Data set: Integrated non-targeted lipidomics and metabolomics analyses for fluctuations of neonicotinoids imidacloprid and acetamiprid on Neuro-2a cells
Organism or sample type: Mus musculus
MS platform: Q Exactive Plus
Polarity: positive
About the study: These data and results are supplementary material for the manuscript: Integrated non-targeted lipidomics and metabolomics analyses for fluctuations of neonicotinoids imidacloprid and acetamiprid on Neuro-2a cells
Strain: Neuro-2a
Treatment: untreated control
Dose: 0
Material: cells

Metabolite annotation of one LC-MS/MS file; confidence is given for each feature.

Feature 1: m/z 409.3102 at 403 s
top: 151.0754 [C9H11O2+], 203.1067 [C13H15O2+]. high: 191.1067 [C12H15O2+], 81.0705 [C6H9+], 189.0910 [C12H13O2+], 409.3100 [precursor], 109.1015 [C8H13+], 95.0860 [C7H11+]. mid: 121.1015 [C9H13+], 205.1225 [C13H17O2+], 135.1169 [C10H15+], 123.1170, 107.0858 [C8H11+], 217.1223 [C14H17O2+], 165.0911 [C10H13O2+], 150.0676 [C9H10O2+•], 206.1299, 69.0706 [C5H9+], 149.1325 [C11H17+], 231.1382 [C15H19O2+], 93.0704 [C7H9+], 80.9484.
Interpretation: The ion is C28H41O2+.
Structure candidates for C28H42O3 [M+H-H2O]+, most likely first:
- 0.12 13'-Hydroxy-gamma-tocotrienol, CC(=CCCC(C)=CCCC(C)=CCCC1(C)CCc2cc(O)c(C)c(C)c2O1)CO
- 0.88 none of these

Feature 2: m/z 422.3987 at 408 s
top: 340.3209 [C21H42NO2+ (C6H10 lost)]. high: 283.2631 [C18H35O2+]. mid: 341.3242, 102.0918 [C5H12NO+]. low: 71.0861 [C5H11+].
Interpretation: The ion is C27H52NO2+.

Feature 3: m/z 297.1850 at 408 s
top: 133.0649 [C9H9O+]. high: 241.1223 [C16H17O2+ (C4H8 lost)], 151.0754 [C9H11O2+]. mid: 80.9485, 57.0707 [C4H9+], 134.0681, 242.1255, 121.0650 [C8H9O+], 90.9772. low: 107.9671, 105.0702 [C8H9+].
Interpretation: The ion is C20H25O2+.

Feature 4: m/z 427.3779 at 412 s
top: 203.1277 [C10H19O4+]. high: 139.1117 [C9H15O+], 71.0862 [C5H11+], 121.1014 [C9H13+]. mid: 57.0707 [C4H9+], 81.0705 [C6H9+], 204.1309, 80.9484, 95.0860 [C7H11+], 97.1017 [C7H13+], 185.1169 [C10H17O3+], 111.1171 [C8H15+], 149.0960 [C10H13O+]. low: 359.0278, 90.9771, 123.1170.
Interpretation: C26H51O4+; most likely C26H50O4 as [M+H]+. No structure assigned.
Structure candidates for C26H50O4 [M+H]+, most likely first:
- 0.11 bis (2ethylhexyl) sebacate, CCCCC(CC)COC(=O)CCCCCCCCC(=O)OCC(CC)CCCC
- 0.08 Dioctyl sebacate, CCCCCCCCOC(=O)CCCCCCCCC(=O)OCCCCCCCC
- 0.81 none of these

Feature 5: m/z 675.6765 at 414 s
top: 97.1017 [C7H13+], 83.0862 [C6H11+], 338.3415 [C22H44NO+], 111.1171 [C8H15+], 95.0860 [C7H11+], 303.3047 [C22H39+], 135.1170 [C10H15+], 321.3149, 109.1015 [C8H13+]. high: 81.0705 [C6H9+], 149.1326 [C11H17+], 69.0706 [C5H9+], 121.1015 [C9H13+], 114.0916 [C6H12NO+], 123.1171, 71.0863 [C5H11+], 57.0707 [C4H9+], 163.1482 [C12H19+], 111.0808 [C7H11O+], 128.1071 [C7H14NO+], 100.0761 [C5H10NO+], 85.1018 [C6H13+].
Interpretation: The ion is C44H87N2O2+.

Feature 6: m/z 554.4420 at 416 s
top: 340.3210 [C21H42NO2+]. high: 123.1171, 283.2632 [C18H35O2+]. mid: 102.0918 [C5H12NO+], 341.3242, 81.0705 [C6H9+], 115.0392 [C5H7O3+]. low: 366.3364 [C23H44NO2+], 284.2667.
Interpretation: The ion is C32H60NO6+.

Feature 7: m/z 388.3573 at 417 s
top: 122.0966 [C8H12N+], 105.0702 [C8H9+]. high: 388.3571 [precursor]. mid: 123.1001. low: 106.0736, 71.0863 [C5H11+].
Interpretation: C26H45NO, [M+H]+, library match (level 2). SMILES C(CCCCCCCC)CCCCCCCCC(=O)NCCc1ccccc1 Branching and double-bond position are not determined by this spectrum.

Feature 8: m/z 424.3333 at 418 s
top: 165.0911 [C10H13O2+]. high: 164.0833 [C10H12O2+•], 203.1067 [C13H15O2+]. mid: 81.0705 [C6H9+], 205.1224 [C13H17O2+], 95.0860 [C7H11+], 109.1015 [C8H13+], 86.0970, 166.0948, 121.1015 [C9H13+], 135.1170 [C10H15+], 123.1169, 69.0706 [C5H9+], 220.1462. low: 107.0859 [C8H11+], 149.1326 [C11H17+], 191.1068 [C12H15O2+].
Interpretation: Level 4: C29H44O2+.

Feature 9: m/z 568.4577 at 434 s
top: 368.3521 [C23H46NO2+]. high: 123.1170, 311.2943 [C20H39O2+]. mid: 369.3554, 102.0917 [C5H12NO+], 81.0705 [C6H9+], 394.3676.
Interpretation: The ion is C33H62NO6+. Likely class: Fatty Acyls.

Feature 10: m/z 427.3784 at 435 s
top: 203.1279 [C10H19O4+]. high: 139.1118 [C9H15O+], 71.0863 [C5H11+]. mid: 121.1015 [C9H13+], 57.0707 [C4H9+], 204.1312, 229.0017, 81.0706 [C6H9+]. low: 185.1173 [C10H17O3+], 149.0963 [C10H13O+].
Interpretation: C26H51O4+; most likely C26H50O4 as [M+H]+. No structure assigned.
Structure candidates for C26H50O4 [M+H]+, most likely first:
- 0.11 bis (2ethylhexyl) sebacate, CCCCC(CC)COC(=O)CCCCCCCCC(=O)OCC(CC)CCCC
- 0.08 Dioctyl sebacate, CCCCCCCCOC(=O)CCCCCCCCC(=O)OCCCCCCCC
- 0.81 none of these

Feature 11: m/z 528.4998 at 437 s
top: 283.2631 [C18H35O2+]. mid: 90.9772, 89.0603, 284.2664, 80.9485, 71.0862 [C5H11+], 57.0708 [C4H9+], 95.0861 [C7H11+], 284.2953 [C18H38NO+], 85.1018 [C6H13+], 133.0859, 123.1172, 81.0704 [C6H9+], 109.1016 [C8H13+], 266.2844 [C18H36N+], 510.4906 [C32H64NO3+ (H2O lost)], 129.0547 [C6H9O3+], 107.9669, 311.2953 [C20H39O2+], 83.0861 [C6H11+], 105.0700 [C8H9+], 147.0653 [C6H11O4+].
Interpretation: Best ion formula, uncertain: C32H66NO4+.
Structure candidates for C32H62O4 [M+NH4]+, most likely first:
- 0.05 4-tetradecanoyloxybutyl tetradecanoate, CCCCCCCCCCCCCC(=O)OCCCCOC(=O)CCCCCCCCCCCCC
- 0.05 hexadecanoyl hexadecaneperoxoate, CCCCCCCCCCCCCCCC(=O)OOC(=O)CCCCCCCCCCCCCCC
- 0.90 none of these

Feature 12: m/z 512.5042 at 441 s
top: 256.2635 [C16H34NO+], 283.2633 [C18H35O2+]. high: 512.5043 [precursor]. mid: 257.2669, 284.2669, 71.0863 [C5H11+], 85.1018 [C6H13+], 57.0707 [C4H9+]. low: 274.2741 [C16H36NO2+], 129.0549 [C6H9O3+].
Interpretation: The ion is C32H66NO3+.

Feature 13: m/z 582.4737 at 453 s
top: 368.3525 [C23H46NO2+]. high: 123.1171, 311.2944 [C20H39O2+]. mid: 102.0918 [C5H12NO+], 369.3559, 81.0706 [C6H9+], 115.0393 [C5H7O3+]. low: 394.3685 [C25H48NO2+], 312.2981.
Interpretation: The ion is C34H64NO6+.

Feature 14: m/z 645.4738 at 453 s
top: 263.2007 [C17H27O2+], 291.2319 [C19H31O2+]. high: 137.0686, 137.0962 [C9H13O+]. mid: 165.1275 [C11H17O+], 292.2351, 235.1694 [C15H23O2+], 81.0705 [C6H9+], 95.0860 [C7H11+], 264.2040, 123.1171, 202.1075, 337.2377 [C20H33O4+], 109.1016 [C8H13+], 121.1014 [C9H13+], 319.2272 [C20H31O3+], 99.0809 [C6H11O+], 84.0814, 109.0654 [C7H9O+], 347.2584 [C22H35O3+], 93.0705 [C7H9+]. low: 105.0704 [C8H9+].
Interpretation: C39H65O7+; most likely C39H64O7 as [M+H]+. No structure assigned.

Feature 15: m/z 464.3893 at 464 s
top: 91.0548 [C7H7+]. high: 464.3890 [precursor], 181.1013 [C14H13+], 120.0810 [C8H10N+]. mid: 106.0655 [C7H8N+], 92.0581. low: 182.1047.
Interpretation: The ion is C32H50NO+.

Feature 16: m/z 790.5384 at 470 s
top: 184.0736 [C5H15NO4P+]. high: 95.0861 [C7H11+], 81.0705 [C6H9+], 121.1015 [C9H13+], 93.0704 [C7H9+], 91.0547 [C7H7+], 109.1016 [C8H13+], 135.1169 [C10H15+], 83.0862 [C6H11+], 67.0550 [C5H7+], 105.0703 [C8H9+], 131.0857 [C10H11+], 119.0859 [C9H11+], 97.1017 [C7H13+], 79.0549 [C6H7+]. mid: 69.0707 [C5H9+], 509.2715, 107.0859 [C8H11+], 117.0703 [C9H9+], 123.1171, 537.3046, 133.1015 [C10H13+].
Interpretation: The ion is C45H77NO8P+. Likely class: Glycerophospholipids.

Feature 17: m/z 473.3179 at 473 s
top: 473.3185 [precursor]. high: 229.0990 [C11H18O3P+], 173.0365 [C7H10O3P+], 267.1513, 147.1170 [C11H15+]. mid: 57.0708 [C4H9+], 417.2561 [C25H38O3P+ (C4H8 lost)], 441.2919, 236.1494, 211.0881. low: 189.1638 [C14H21+], 385.2287, 230.1027, 268.1543, 133.1015 [C10H13+], 285.1607, 442.2943, 418.2581, 161.1323 [C12H17+], 361.1934 [C21H30O3P+], 98.1067, 305.1302 [C17H22O3P+].
Interpretation: C29H46O3P+; most likely C29H45O3P as [M+H]+. No structure assigned.
Structure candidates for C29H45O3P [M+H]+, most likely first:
- 0.30 bis(2,4-ditert-butylphenyl) methyl phosphite, COP(Oc1ccc(C(C)(C)C)cc1C(C)(C)C)Oc1ccc(C(C)(C)C)cc1C(C)(C)C
- 0.08 bis(2-butan-2-yl-4-butylphenyl) methyl phosphite, CCCCc1ccc(OP(OC)Oc2ccc(CCCC)cc2C(C)CC)c(C(C)CC)c1
- 0.07 CC(C)(C)c1ccc(OP(C)(=O)Oc2ccc(C(C)(C)C)cc2C(C)(C)C)c(C(C)(C)C)c1
- 0.05 bis[4-tert-butyl-2-(2-methylpropyl)phenyl] methyl phosphite, COP(Oc1ccc(C(C)(C)C)cc1CC(C)C)Oc1ccc(C(C)(C)C)cc1CC(C)C
- 0.50 none of these

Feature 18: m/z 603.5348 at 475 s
top: 95.0861 [C7H11+], 83.0862 [C6H11+], 81.0706 [C6H9+], 69.0707 [C5H9+], 109.1017 [C8H13+], 97.1018 [C7H13+], 121.1016 [C9H13+]. high: 135.1171 [C10H15+], 67.0551 [C5H7+], 111.1173 [C8H15+], 93.0705 [C7H9+], 123.1172, 149.1328 [C11H17+], 107.0860 [C8H11+]. mid: 55.0551 [C4H7+], 57.0708 [C4H9+], 71.0864 [C5H11+], 265.2529 [C18H33O+], 85.1019 [C6H13+], 163.1484 [C12H19+], 79.0550 [C6H7+], 603.5437 [precursor].
Interpretation: The ion is C39H71O4+.

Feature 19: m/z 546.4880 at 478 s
top: 546.4889 [precursor]. high: 528.4787 [C35H62NO2+ (H2O lost)]. mid: 528.3962, 95.0861 [C7H11+], 529.4819, 60.0452 [C2H6NO+], 123.1170, 109.1016 [C8H13+], 81.0705 [C6H9+], 305.1385, 91.0547 [C7H7+], 137.1329 [C10H17+]. low: 163.1481 [C12H19+], 191.1791, 510.4694 [C35H60NO+ (2 H2O lost)], 149.1326 [C11H17+], 71.0863 [C5H11+], 202.1072, 529.3970, 135.1167 [C10H15+], 97.1016 [C7H13+], 57.0707 [C4H9+].
Interpretation: Best ion formula, uncertain: C35H64NO3+.

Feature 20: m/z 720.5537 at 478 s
top: 184.0735 [C5H15NO4P+]. high: 380.3159 [C23H42NO3+], 378.3004 [C23H40NO3+], 116.0709 [C5H10NO2+]. mid: 70.0659 [C4H8N+], 379.3026, 86.0971 [C5H12N+]. low: 381.3189, 60.0816 [C3H10N+].
Interpretation: Lipid: PC 31:0 (C39H78NO8P, [M+H]+).

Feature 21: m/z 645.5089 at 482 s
top: 291.2319 [C19H31O2+]. high: 165.1275 [C11H17O+]. mid: 81.0705 [C6H9+], 95.0860 [C7H11+], 337.2737 [C21H37O3+], 235.1691 [C15H23O2+], 292.2351, 109.1015 [C8H13+], 67.0550 [C5H7+], 121.1014 [C9H13+], 123.1170, 107.0859 [C8H11+], 93.0704 [C7H9+], 83.0861 [C6H11+], 69.0706 [C5H9+], 347.2580 [C22H35O3+], 99.0810 [C6H11O+], 133.1012 [C10H13+], 109.0651 [C7H9O+]. low: 365.2689 [C22H37O4+], 135.1170 [C10H15+], 97.1017 [C7H13+].
Interpretation: C40H69O6+; most likely C40H68O6 as [M+H]+. No structure assigned.

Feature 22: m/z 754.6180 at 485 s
top: 104.1074 [C5H14NO+]. high: 754.6210 [precursor], 132.1021 [C6H14NO2+]. mid: 90.0919 [C4H12NO+], 86.0971 [C5H12N+], 178.1077 [C7H16NO4+], 146.9819.
Interpretation: Best ion formula, uncertain: C44H84NO8+.

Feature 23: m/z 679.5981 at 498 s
top: 115.0869 [C5H11N2O+]. high: 70.0659 [C4H8N+]. mid: 495.2664, 132.0658 [C5H10NO3+], 379.3316, 86.0606 [C4H8NO+], 116.0709 [C5H10NO2+], 551.3296, 380.3140, 397.3423 [C23H45N2O3+], 361.3213 [C23H41N2O+].
Interpretation: C41H79N2O5+; most likely C41H78N2O5 as [M+H]+. No structure assigned.
Structure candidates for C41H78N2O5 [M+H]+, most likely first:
- 0.08 CCCCCCCCC=CCCCCCCCC(=O)OC(CCCCCCCCC)CCCCCCCC(=O)NC(CCCN)C(=O)O
- 0.08 CCCCCCCCC=CCCCCCCCC(=O)OC(CCCCCCCCCCCCCCC)CC(=O)NC(CCCN)C(=O)O (in silico)
- 0.04 CCCCCCCCC=CCCCCCCCC(=O)OC(CCCCCC)CCCCCCCCCCC(=O)NC(CCCN)C(=O)O (in silico)
- 0.03 CCCCCCCCCCC=CCCCC(CCCCCCCC(=O)NC(CCCN)C(=O)O)OC(=O)CCCCCCCCCCC
- 0.77 none of these

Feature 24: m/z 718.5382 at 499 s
top: 184.0735 [C5H15NO4P+], 577.5195 [C37H69O4+], 95.0860 [C7H11+]. high: 109.1015 [C8H13+], 83.0862 [C6H11+], 81.0705 [C6H9+], 97.1016 [C7H13+], 71.0863 [C5H11+], 85.1018 [C6H13+], 57.0707 [C4H9+], 123.1171, 121.1015 [C9H13+], 69.0706 [C5H9+]. mid: 578.5224, 135.1169 [C10H15+], 111.1172 [C8H15+], 67.0550 [C5H7+], 265.2526 [C18H33O+], 239.2367, 308.2949 [C20H38NO+], 137.1322 [C10H17+], 149.1325 [C11H17+].
Interpretation: The ion is C39H77NO8P+.

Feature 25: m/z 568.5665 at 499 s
top: 284.2947 [C18H38NO+], 312.3265 [C20H42NO+], 283.2632 [C18H35O2+], 311.2944 [C20H39O2+], 568.5663 [precursor]. mid: 313.3289, 285.2981, 284.2664, 312.2979, 88.0763, 102.0919, 302.3058 [C18H40NO2+], 330.3366 [C20H44NO2+].
Interpretation: The ion is C36H74NO3+.
